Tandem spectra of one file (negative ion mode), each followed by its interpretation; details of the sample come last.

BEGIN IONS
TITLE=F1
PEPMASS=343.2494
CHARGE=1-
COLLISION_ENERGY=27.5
59.014 2 C2H3O2-
69.035 1 C4H5O-
83.051 1 C5H7O-
88.991 1
95.038 1
99.082 11 C6H11O-
115.945 1
121.103 1 C9H13-
125.097 2 C8H13O-
161.025 4
171.103 9 C9H15O3-
175.112 1 C12H15O-
185.120 1
193.124 18
194.127 1
197.156 1 C12H21O2-
211.134 4 C12H19O3-
225.150 24 C13H21O3-
225.170 2
226.153 2
242.023 1
243.161 8 C13H23O4-
270.018 5
293.213 3 C18H29O3- (loss of CH6O2)
298.011 2
313.036 7
328.058 9
343.249 100 C19H35O5- precursor
END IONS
C19H35O5-; most likely C19H36O5 as [M-H]-. No structure assigned. Class: Fatty Acyls. Confidence 0.95.
Structure candidates for C19H36O5 [M-H]-, most likely first: 9,13-dihydroxy-12-methoxyoctadec-10-enoic acid, CCCCCC(O)C(C=CC(O)CCCCCCCC(=O)O)OC, p=30%; 9,13-dihydroxy-10-methoxyoctadec-11-enoic acid, CCCCCC(O)C=CC(OC)C(O)CCCCCCCC(=O)O, p=5%; 12,13-dihydroxy-11-methoxy-9-octadecenoic acid, CCCCCC(O)C(O)C(C=CCCCCCCCC(=O)O)OC, p=4%; none of these, p=61%

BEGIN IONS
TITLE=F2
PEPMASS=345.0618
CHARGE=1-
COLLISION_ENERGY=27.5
93.035 4
134.038 5
135.045 100 C8H7O2-
136.049 5
165.020 7 C8H5O4-
179.035 5 C9H7O4-
END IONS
C17H13O8-; most likely C17H14O8 as [M-H]-. No structure assigned. Confidence 0.94.
Structure candidates for C17H14O8 [M-H]-, most likely first: O=C(C=Cc1ccc(O)c(O)c1)OC(C(=O)O)c1ccc(O)c(O)c1, p=32%; none of these, p=68%

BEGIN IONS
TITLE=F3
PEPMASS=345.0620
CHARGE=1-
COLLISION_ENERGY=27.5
110.001 5
139.004 3
139.040 5 C7H7O3-
149.025 13 C8H5O3-
153.020 6
164.983 18
165.991 7
175.004 6
177.991 3
180.007 6
187.040 4 C11H7O3-
189.020 3
215.035 6 C12H7O4-
231.031 6 C12H7O5-
243.030 7 C13H7O5-
259.025 5 C13H7O6- (loss of C4H6O2)
271.025 3
287.020 26
315.015 86
316.018 7
330.039 100 C16H10O8-•
331.041 9
345.062 71 C17H13O8- precursor
END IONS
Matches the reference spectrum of Axillarin. Formula C17H14O8, ion [M-H]-, structure Oc1cc(-c2oc3cc(O)c(OC)c(O)c3c(=O)c2OC)ccc1O. Class: Phenylpropanoids and polyketides > Flavonoids.

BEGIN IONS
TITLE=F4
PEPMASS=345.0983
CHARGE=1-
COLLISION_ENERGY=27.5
59.014 5 C2H3O2-
69.035 11 C4H5O-
69.960 4
87.009 19 C3H3O3-
141.072 8 C11H9-
167.087 12 C13H11-
169.102 33 C13H13-
170.106 3
192.996 4
193.102 11 C15H13-
195.118 24 C15H15-
197.097 59 C14H13O-
198.101 5
201.092 3
211.114 4 C15H15O-
213.093 35 C14H13O2-
213.128 92 C15H17O-
214.132 8
239.108 12 C16H15O2-
257.083 39 C15H13O4- (loss of C3H4O3)
257.118 100 C16H17O3- (loss of C2O4)
258.085 4
258.122 11
283.099 3
301.109 9 C17H17O5- (loss of CO2)
345.098 36 C18H17O7- precursor
END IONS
C18H17O7-; most likely C18H18O7 as [M-H]-. No structure assigned. Confidence 0.95.

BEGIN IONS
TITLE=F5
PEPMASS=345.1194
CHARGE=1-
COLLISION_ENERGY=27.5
59.014 30 C2H3O2-
93.035 5 C6H5O-
121.030 37 C7H5O2-
123.045 100 C7H7O2-
124.049 5
135.046 5
283.061 4
END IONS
Level 2: Salicin | C13H18O7 | [M+CH3COO]- | OCc1ccccc1OC1OC(CO)C(O)C(O)C1O Stereochemistry is not determined. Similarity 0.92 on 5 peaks.
